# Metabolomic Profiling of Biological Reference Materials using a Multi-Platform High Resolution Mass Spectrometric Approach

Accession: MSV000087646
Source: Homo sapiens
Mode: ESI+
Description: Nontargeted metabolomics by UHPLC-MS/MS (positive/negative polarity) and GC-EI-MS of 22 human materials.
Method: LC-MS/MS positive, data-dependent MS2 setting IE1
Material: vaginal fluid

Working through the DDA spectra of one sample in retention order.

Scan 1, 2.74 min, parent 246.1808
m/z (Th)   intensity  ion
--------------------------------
72.0808    65         C4H10N+ (loss of C7H14N2O3)
84.0807    19         C5H10N+ (loss of C6H14N2O3)
101.1073   6          C5H13N2+ (loss of C6H11NO3)
129.1022   58         C6H13N2O+ (loss of C5H11NO2)
130.0500   14         C5H8NO3+ (loss of C6H16N2)
130.0863   30         C6H12NO2+ (loss of C5H12N2O)
147.0764   70         C5H11N2O3+ (loss of C6H13N)
147.1128   100        C6H15N2O2+ (loss of C5H9NO)
228.0970   5
228.1702   10         C11H22N3O2+ (loss of H2O)
229.1172   4
229.1545   4          C11H21N2O3+ (loss of NH3)
246.1810   65         C11H24N3O3+ precursor
-> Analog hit: Lysyl-Isoleucine | CCC(C)C(NC(=O)C(N)CCCCN)C(=O)O | [M+H]+ | delta -14.0157 | -CH2. 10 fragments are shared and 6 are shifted. That gives C11H23N3O3 ([M+H]+). Treat the relationship as a lead only.

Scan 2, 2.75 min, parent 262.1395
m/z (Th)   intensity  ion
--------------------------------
60.0446    5          C2H6NO+
72.0808    100        C4H10N+ (loss of C6H10N2O5)
97.0283    6          C5H5O2+ (loss of C5H15N3O3)
118.0862   20         C5H12NO2+ (loss of C5H8N2O3)
127.0389   6          C6H7O3+ (loss of C4H13N3O2)
130.0862   13         C6H12NO2+ (loss of C4H8N2O3)
159.1127   18         C7H15N2O2+ (loss of C3H5NO3)
163.0712   47         C5H11N2O4+ (loss of C5H9NO)
187.1077   20         C8H15N2O3+ (loss of C2H5NO2)
196.0964   6
198.1124   12
216.1229   54
234.1333   10
244.1174   58
-> Likely formula C10H19N3O5 ([M+H]+, ion C10H20N3O5+).
Candidates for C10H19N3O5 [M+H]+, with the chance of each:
- Val-Ser-Gly, CC(C)C(N)C(=O)NC(CO)C(=O)NCC(=O)O (0.16)
- none of these (0.84)

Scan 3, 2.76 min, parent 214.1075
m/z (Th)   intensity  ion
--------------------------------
70.0651    6          C4H8N+ (loss of C6H8O4)
72.0809    13         C4H10N+ (loss of C6H6O4)
83.0603    4
141.0003   6
150.0912   21         C9H12NO+ (loss of CH2O2 + H2O)
158.0267   5
168.0220   6
168.0650   4
168.1019   94         C9H14NO2+ (loss of CH2O2)
170.0448   7          C7H8NO4+ (loss of C3H8)
196.0606   14
196.0956   14
197.0632   4
214.1068   100        C10H16NO4+ precursor
-> The ion is C10H16NO4+.

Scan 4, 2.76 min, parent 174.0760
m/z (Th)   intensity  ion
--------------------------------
56.0498    98         C3H6N+ (loss of C4H6O4)
57.0338    3          C3H5O+ (loss of C4H7NO3)
84.0444    73         C4H6NO+ (loss of C3H6O3)
84.0807    4          C5H10N+ (loss of C2H2O4)
102.0549   100        C4H8NO2+ (loss of C3H4O2)
128.0704   3          C6H10NO2+ (loss of CH2O2)
174.0760   16         C7H12NO4+ precursor
-> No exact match. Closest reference: 3-hydroxybutyroyl GABA, CC(O)CC(=O)NCCCC(=O)O ([M+H-H2O]+ 172.0968), shifted by +1.9793 (+O -CH2). 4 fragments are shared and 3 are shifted. That gives C7H12NO4+. The formula is firmer than the structure.

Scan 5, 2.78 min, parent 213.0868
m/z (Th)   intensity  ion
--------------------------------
70.0652    11         C4H8N+ (loss of C5H5NO4)
84.0807    5          C5H10N+ (loss of C4H3NO4)
88.0756    6          C4H10NO+ (loss of C5H3NO3)
116.9661   9
125.0707   17         C6H9N2O+ (loss of C3H4O3)
142.9820   25
167.1182   6
171.0763   39         C7H11N2O3+ (loss of C2H2O)
185.0290   14
195.0765   23         C9H11N2O3+ (loss of H2O)
195.0938   3
196.0604   100        C9H10NO4+ (loss of NH3)
213.0871   17         C9H13N2O4+ precursor
-> The ion is C9H13N2O4+.
Candidates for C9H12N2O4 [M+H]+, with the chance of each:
- 2-amino-5-(2,5-dioxopyrrol-1-yl)pentanoic acid, NC(CCCN1C(=O)C=CC1=O)C(=O)O (0.30)
- none of these (0.70)

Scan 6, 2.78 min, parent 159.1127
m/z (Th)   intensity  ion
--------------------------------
55.9347    15
60.0447    22         C2H6NO+ (loss of C5H9NO)
69.0336    40         C4H5O+ (loss of C3H10N2O)
70.0652    40         C4H8N+ (loss of C3H7NO2)
72.0808    53         C4H10N+ (loss of C3H5NO2)
86.0964    23         C5H12N+ (loss of C2H3NO2)
87.0553    61         C3H7N2O+ (loss of C4H8O)
113.0709   40         C5H9N2O+ (loss of C2H6O)
114.0550   12         C5H8NO2+ (loss of C2H7N)
114.0913   100        C6H12NO+ (loss of CH3NO)
128.9507   16
131.1179   12         C6H15N2O+ (loss of CO)
146.9614   14
159.1125   45         C7H15N2O2+ precursor
-> The ion is C7H15N2O2+.

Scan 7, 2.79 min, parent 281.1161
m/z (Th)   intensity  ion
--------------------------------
55.0546    4          C4H7+
72.0808    100        C4H10N+
136.0427   4
182.0482   77         C5H12NO4S+ (loss of C5H9NO)
281.1164   34         C10H21N2O5S+ precursor
-> Likely formula C10H20N2O5S ([M+H]+, ion C10H21N2O5S+).
Candidates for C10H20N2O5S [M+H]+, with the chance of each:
- CC(C)C(N)C(=O)NC(CCS(C)(=O)=O)C(=O)O (in silico) (0.09)
- 2-(2-aminopentanoylamino)-4-methylsulfonylbutanoic acid, CCCC(N)C(=O)NC(CCS(C)(=O)=O)C(=O)O (0.06)
- none of these (0.85)

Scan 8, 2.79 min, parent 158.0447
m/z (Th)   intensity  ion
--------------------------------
55.9347    4
84.0444    100        C4H6NO+ (loss of C2H2O3)
102.0550   5          C4H8NO2+ (loss of C2O2)
112.0396   4
112.0757   4
112.0869   4
125.0026   6
130.0501   11         C5H8NO3+ (loss of CO)
-> The ion is C6H8NO4+.
Candidates, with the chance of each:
- 2-amino-5-formyloxy-5-oxopentanoic acid, NC(CCC(=O)OC=O)C(=O)O as [M+H-H2O]+ (0.18)
- 2-oxo-2-(5-oxopyrrolidin-2-yl)acetic acid, O=C1CCC(C(=O)C(=O)O)N1 as [M+H]+ (0.04)
- none of these (0.78)

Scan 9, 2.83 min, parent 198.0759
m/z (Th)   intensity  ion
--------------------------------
135.0441   18         C8H7O2+ (loss of CH5NO2)
139.0390   34         C7H7O3+ (loss of C2H5NO)
152.0706   100        C8H10NO2+ (loss of CH2O2)
163.0389   8          C9H7O3+ (loss of H2O + NH3)
181.0495   43         C9H9O4+ (loss of NH3)
198.0765   14         C9H12NO4+ precursor
-> dopa, C9H11NO4, [M+H]+, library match (level 2). SMILES C(N)(Cc1ccc(O)c(O)c1)C(=O)O

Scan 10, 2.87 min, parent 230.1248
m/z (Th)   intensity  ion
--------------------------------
70.0650    3
72.0808    18         C4H10N+ (loss of C4H6N4O3)
73.0840    9
127.0865   4          C6H11N2O+ (loss of C2H5N3O2)
129.1021   5          C6H13N2O+ (loss of C2H3N3O2)
188.1030   86         C7H14N3O3+ (loss of CH2N2)
213.0982   50         C8H13N4O3+ (loss of NH3)
230.1243   100        C8H16N5O3+ precursor
-> The ion is C8H16N5O3+.

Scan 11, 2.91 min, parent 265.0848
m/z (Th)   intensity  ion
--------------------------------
118.0320   52         C4H8NOS+ (loss of C5H9NO4)
130.0499   2
164.0371   4          C5H10NO3S+ (loss of C4H7NO2)
219.0423   2
219.0797   3          C8H15N2O3S+ (loss of CH2O2)
247.0742   11         C9H15N2O4S+ (loss of H2O)
265.0851   100        C9H17N2O5S+ precursor
-> Likely formula C9H16N2O5S ([M+H]+, ion C9H17N2O5S+). Class: Carboxylic acids and derivatives.

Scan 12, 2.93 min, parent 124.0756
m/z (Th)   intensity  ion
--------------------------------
68.0497    1          C4H6N+ (loss of C3H4O)
80.0494    3          C5H6N+ (loss of C2H4O)
81.0528    6
95.0600    1
96.0443    27         C5H6NO+ (loss of C2H4)
97.0477    2
106.0653   1
124.0756   100        C7H10NO+ precursor
-> The ion is C7H10NO+.

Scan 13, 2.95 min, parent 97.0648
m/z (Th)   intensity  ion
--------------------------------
53.0026    5          C3HO+ (loss of C3H8)
53.0389    5          C4H5+ (loss of C2H4O)
55.0182    11         C3H3O+ (loss of C3H6)
55.0545    5          C4H7+ (loss of C2H2O)
55.9347    15
67.0544    24         C5H7+ (loss of CH2O)
69.0336    17         C4H5O+ (loss of C2H4)
69.0700    25         C5H9+ (loss of CO)
71.0128    2
79.0542    54         C6H7+ (loss of H2O)
80.0575    15
95.0492    6
97.0648    100        C6H9O+ precursor
-> The ion is C6H9O+.

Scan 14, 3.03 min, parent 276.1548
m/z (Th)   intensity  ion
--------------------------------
72.0808    98         C4H10N+
74.0600    21         C3H8NO+
128.1070   20         C7H14NO+ (loss of C4H8N2O4)
138.0914   5          C8H12NO+ (loss of C3H10N2O4)
155.1181   5          C8H15N2O+ (loss of C3H7NO4)
159.0764   9          C6H11N2O3+ (loss of C5H11NO2)
173.1285   63         C8H17N2O2+ (loss of C3H5NO3)
177.0870   100        C6H13N2O4+ (loss of C5H9NO)
183.1123   4
187.0715   7          C7H11N2O4+ (loss of C4H11NO)
201.1233   57         C9H17N2O3+ (loss of C2H5NO2)
258.1445   10         C11H20N3O4+ (loss of H2O)
276.1565   5          C11H22N3O5+ precursor
-> Likely formula C11H21N3O5 ([M+H]+, ion C11H22N3O5+).
Candidates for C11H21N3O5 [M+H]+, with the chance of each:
- Val-Thr-Gly, CC(C)C(N)C(=O)NC(C(=O)NCC(=O)O)C(C)O (0.44)
- none of these (0.56)

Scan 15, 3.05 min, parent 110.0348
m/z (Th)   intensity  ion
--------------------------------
55.0294    21         C2H3N2+ (loss of C2HNO)
65.0388    2
67.0417    3
68.9822    1
80.0495    2
82.0401    22         C3H4N3+ (loss of CO)
82.0651    13
83.0239    3          C3H3N2O+ (loss of HCN)
83.0603    2
86.9927    6
92.0495    2
100.0244   7
105.0033   14
110.0349   100        C4H4N3O+ precursor
-> The ion is C4H4N3O+. Another ion of the same compound would help confirm this.

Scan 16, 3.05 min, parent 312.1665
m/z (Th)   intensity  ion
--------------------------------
104.0708   4
110.0713   100        C5H8N3+
136.0868   4
138.0663   9          C6H8N3O+ (loss of C7H14N2O3)
175.1075   8          C7H15N2O3+ (loss of C6H7N3O)
181.1084   39         C8H13N4O+ (loss of C5H9NO3)
195.0880   4          C8H11N4O2+ (loss of C5H11NO2)
209.1033   74         C9H13N4O2+ (loss of C4H9NO2)
262.1297   7          C12H16N5O2+ (loss of CH6O2)
294.1554   5          C13H20N5O3+ (loss of H2O)
312.1664   29         C13H22N5O4+ precursor
-> Likely formula C13H21N5O4 ([M+H]+, ion C13H22N5O4+).

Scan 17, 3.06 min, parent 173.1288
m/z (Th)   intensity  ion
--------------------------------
56.0498    12         C3H6N+ (loss of C5H11NO2)
58.0654    9          C3H8N+ (loss of C5H9NO2)
70.0652    13         C4H8N+ (loss of C4H9NO2)
72.0808    77         C4H10N+ (loss of C4H7NO2)
74.0602    14         C3H8NO+ (loss of C5H9NO)
84.0445    9          C4H6NO+ (loss of C4H11NO)
86.0963    10         C5H12N+ (loss of C3H5NO2)
87.0554    10         C3H7N2O+ (loss of C5H10O)
101.0709   32         C4H9N2O+ (loss of C4H8O)
110.0966   10         C7H12N+ (loss of CH5NO2)
114.0916   6          C6H12NO+ (loss of C2H5NO)
128.1070   100        C7H14NO+ (loss of CH3NO)
129.1020   11         C6H13N2O+ (loss of C2H4O)
173.1284   43         C8H17N2O2+ precursor
-> The ion is C8H17N2O2+.

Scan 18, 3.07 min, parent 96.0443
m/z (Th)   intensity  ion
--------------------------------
53.0390    1
54.9472    1
68.0497    2          C4H6N+ (loss of CO)
70.9420    2
79.0417    23         C5H5N+•
79.0542    8
80.0495    1
81.0573    1
88.9522    1
96.0444    100        C5H6NO+ precursor
-> Likely formula C5H5NO ([M+H]+, ion C5H6NO+).
Candidates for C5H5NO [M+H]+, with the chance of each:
- Pyridine-N-oxide, [O-][n+]1ccccc1 (0.44)
- [O-]C1C=CC=[N+]=C1 (0.06)
- none of these (0.50)

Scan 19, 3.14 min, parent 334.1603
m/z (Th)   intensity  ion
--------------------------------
60.0446    8          C2H6NO+
72.0809    26         C4H10N+
78.0598    4
84.0446    5          C4H6NO+
102.0549   5          C4H8NO2+
106.0499   99         C3H8NO3+
107.8567   5
164.2051   5
183.1127   94         C9H15N2O2+ (loss of C4H9NO5)
201.1233   100        C9H17N2O3+ (loss of C4H7NO4)
205.1174   6          C8H17N2O4+ (loss of C5H7NO3)
211.1071   36         C10H15N2O3+ (loss of C3H9NO4)
229.1185   19         C10H17N2O4+ (loss of C3H7NO3)
298.1402   11         C13H20N3O5+ (loss of 2 H2O)
-> Likely formula C13H23N3O7 ([M+H]+, ion C13H24N3O7+).
Candidates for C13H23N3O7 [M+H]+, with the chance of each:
- Glu-Val-Ser, CC(C)C(NC(=O)C(N)CCC(=O)O)C(=O)NC(CO)C(=O)O (0.44)
- none of these (0.56)

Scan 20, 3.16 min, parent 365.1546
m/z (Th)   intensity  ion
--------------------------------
72.0809    7          C4H10N+
150.0912   35         C9H12NO+
152.1066   4          C9H14NO+
186.1119   16         C9H16NO3+ (loss of C5H9NO6)
212.0555   6
243.0977   5          C10H15N2O5+ (loss of C4H10O4)
311.1236   100        C14H19N2O6+ (loss of 3 H2O)
329.1344   20         C14H21N2O7+ (loss of 2 H2O)
347.1456   7          C14H23N2O8+ (loss of H2O)
-> Likely formula C14H24N2O9 ([M+H]+, ion C14H25N2O9+).

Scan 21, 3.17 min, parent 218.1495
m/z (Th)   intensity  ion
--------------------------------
72.0443    8          C3H6NO+ (loss of C6H14N2O2)
84.0807    55         C5H10N+ (loss of C4H10N2O3)
101.1074   11         C5H13N2+ (loss of C4H7NO3)
117.9586   5
129.1022   99         C6H13N2O+ (loss of C3H7NO2)
130.0863   42         C6H12NO2+ (loss of C3H8N2O)
147.1128   100        C6H15N2O2+ (loss of C3H5NO)
161.9848   7
189.9798   16
190.0501   15
200.1391   9          C9H18N3O2+ (loss of H2O)
201.1237   12         C9H17N2O3+ (loss of NH3)
207.9897   5
218.1505   74         C9H20N3O3+ precursor
-> The ion is C9H20N3O3+.

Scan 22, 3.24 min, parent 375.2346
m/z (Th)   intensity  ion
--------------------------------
60.0559    4
70.0651    7          C4H8N+
112.0869   3          C5H10N3+
157.1084   7          C6H13N4O+
183.1490   5          C10H19N2O+ (loss of C5H12N4O4)
211.1438   2          C11H19N2O2+ (loss of C4H12N4O3)
225.1710   12         C11H21N4O+ (loss of C4H10N2O4)
242.1974   6          C11H24N5O+ (loss of C4H7NO4)
253.1649   2          C12H21N4O2+ (loss of C3H10N2O3)
270.1924   11         C12H24N5O2+ (loss of C3H7NO3)
288.2030   3          C12H26N5O3+ (loss of C3H5NO2)
357.2243   4          C15H29N6O4+ (loss of H2O)
358.2083   11         C15H28N5O5+ (loss of NH3)
375.2348   100        C15H31N6O5+ precursor
-> Likely formula C15H30N6O5 ([M+H]+, ion C15H31N6O5+). Class: Polypeptides.
Candidates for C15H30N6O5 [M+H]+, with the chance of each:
- Arg-Ile-Ser, CCC(C)C(NC(=O)C(N)CCCN=C(N)N)C(=O)NC(CO)C(=O)O (0.29)
- Arg-Leu-Ser, CC(C)CC(NC(=O)C(N)CCCN=C(N)N)C(=O)NC(CO)C(=O)O (0.16)
- none of these (0.55)

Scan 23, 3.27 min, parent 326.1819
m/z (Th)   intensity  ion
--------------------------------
110.0713   100        C5H8N3+
136.0870   3
138.0663   10         C6H8N3O+ (loss of C8H16N2O3)
181.1084   37         C8H13N4O+ (loss of C6H11NO3)
189.1236   4          C8H17N2O3+ (loss of C6H7N3O)
209.1033   85         C9H13N4O2+ (loss of C5H11NO2)
227.1136   8          C9H15N4O3+ (loss of C5H9NO)
290.1609   9          C14H20N5O2+ (loss of 2 H2O)
308.1718   6          C14H22N5O3+ (loss of H2O)
326.1820   44         C14H24N5O4+ precursor
-> Likely formula C14H23N5O4 ([M+H]+, ion C14H24N5O4+). Class: Polypeptides.
Candidates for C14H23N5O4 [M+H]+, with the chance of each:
- CC(NC(=O)C(N)Cc1cnc[nH]1)C(=O)NC(C(=O)O)C(C)C (0.45)
- none of these (0.55)

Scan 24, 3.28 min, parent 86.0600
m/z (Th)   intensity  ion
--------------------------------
53.0026    2
56.0498    10         C3H6N+ (loss of CH2O)
57.0576    3
58.0564    2
58.0654    4          C3H8N+ (loss of CO)
68.0496    5          C4H6N+ (loss of H2O)
69.0336    54         C4H5O+ (loss of NH3)
69.0702    9
86.0600    100        C4H8NO+ precursor
-> The ion is C4H8NO+.

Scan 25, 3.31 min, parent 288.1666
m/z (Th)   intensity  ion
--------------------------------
60.0558    3
70.0651    5          C4H8N+
86.0601    3          C4H8NO+
112.0871   3          C5H10N3+ (loss of C6H12N2O4)
114.0548   7          C5H8NO2+ (loss of C6H14N4O2)
114.1023   4          C5H12N3+ (loss of C6H10N2O4)
115.0870   3          C5H11N2O+ (loss of C6H11N3O3)
116.0705   7          C5H10NO2+ (loss of C6H12N4O2)
119.9640   2
158.0924   34         C6H12N3O2+ (loss of C5H10N2O2)
169.0979   2
175.1190   53         C6H15N4O2+ (loss of C5H7NO2)
270.1579   3
288.1666   100        C11H22N5O4+ precursor
-> Likely formula C11H21N5O4 ([M+H]+, ion C11H22N5O4+).

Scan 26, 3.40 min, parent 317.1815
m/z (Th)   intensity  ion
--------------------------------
72.0808    10         C4H10N+
101.0710   5          C4H9N2O+
130.0499   34         C5H8NO3+ (loss of C8H17N3O2)
143.1180   38         C7H15N2O+ (loss of C6H10N2O4)
147.0764   100        C5H11N2O3+ (loss of C8H14N2O2)
147.1126   7          C6H15N2O2+ (loss of C7H10N2O3)
171.1129   12         C8H15N2O2+ (loss of C5H10N2O3)
209.0614   7
227.0720   3
246.1448   5          C10H20N3O4+ (loss of C3H5NO)
299.0933   10
-> Likely formula C13H24N4O5 ([M+H]+, ion C13H25N4O5+).
Candidates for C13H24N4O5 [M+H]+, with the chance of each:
- Gly-Leu-Gln, CC(C)CC(NC(=O)CN)C(=O)NC(CCC(N)=O)C(=O)O (0.08)
- Gly-Ile-Gln, CCC(C)C(NC(=O)CN)C(=O)NC(CCC(N)=O)C(=O)O (0.08)
- none of these (0.84)

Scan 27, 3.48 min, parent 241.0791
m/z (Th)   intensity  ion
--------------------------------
72.9641    1
110.0215   2          C3H5NNaO2+ (loss of C5H9NO3)
128.0318   45         C3H7NNaO3+ (loss of C5H7NO2)
154.0472   13         C5H9NNaO3+ (loss of C3H5NO2)
179.0804   2
211.1055   2
213.8102   2
223.0690   14         C8H12N2NaO4+ (loss of H2O)
241.0793   100        C8H14N2NaO5+ precursor
-> Likely formula C8H14N2O5 ([M+Na]+, ion C8H14N2NaO5+).

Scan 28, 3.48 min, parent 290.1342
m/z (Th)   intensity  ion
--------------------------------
58.0653    9          C3H8N+
66.9204    5
74.0601    18         C3H8NO+
84.0442    8          C4H6NO+
101.0711   6          C4H9N2O+ (loss of C7H11NO5)
104.1072   6          C5H14NO+ (loss of C6H6N2O5)
116.0711   9          C5H10NO2+ (loss of C6H10N2O4)
126.0553   5          C6H8NO2+ (loss of C5H12N2O4)
130.0499   71         C5H8NO3+ (loss of C6H12N2O3)
144.0659   13         C6H10NO3+ (loss of C5H10N2O3)
147.0765   100        C5H11N2O3+ (loss of C6H9NO3)
160.8686   5
232.1892   6
290.1341   5          C11H20N3O6+ precursor
-> Likely formula C11H19N3O6 ([M+H]+, ion C11H20N3O6+).

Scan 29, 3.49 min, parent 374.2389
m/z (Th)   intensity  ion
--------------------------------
86.0963    17         C5H12N+
129.1022   20         C6H13N2O+
130.0501   16         C5H8NO3+
130.0859   17         C6H12NO2+
147.0764   56         C5H11N2O3+
147.1128   56         C6H15N2O2+
183.1130   23         C9H15N2O2+ (loss of C7H17N3O3)
200.1392   100        C9H18N3O2+ (loss of C7H14N2O3)
210.1238   20         C10H16N3O2+ (loss of C6H16N2O3)
228.1337   29         C10H18N3O3+ (loss of C6H14N2O2)
260.1969   20         C12H26N3O3+ (loss of C4H6N2O2)
356.1940   20
357.2127   31         C16H29N4O5+ (loss of NH3)
374.2396   100        C16H32N5O5+ precursor
-> Likely formula C16H31N5O5 ([M+H]+, ion C16H32N5O5+).
Candidates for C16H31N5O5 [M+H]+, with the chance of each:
- asparagylleucyllysine, CC(C)CC(NC(=O)C(N)CC(N)=O)C(=O)NC(CCCCN)C(=O)O (0.06)
- asparagylisoleucyllysine, CCC(C)C(NC(=O)C(N)CC(N)=O)C(=O)NC(CCCCN)C(=O)O (0.04)
- none of these (0.90)

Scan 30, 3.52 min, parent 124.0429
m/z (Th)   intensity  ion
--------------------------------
64.9274    3
68.0495    2
78.9847    11         CH3O2S+ (loss of C2H7N)
80.0495    2
95.0162    3          C2H7O2S+ (loss of CH3N)
95.0605    2
96.0443    5
96.0806    1
107.0161   35         C3H7O2S+ (loss of NH3)
112.0391   2
124.0427   100        C3H10NO2S+ precursor
-> The ion is C3H10NO2S+.
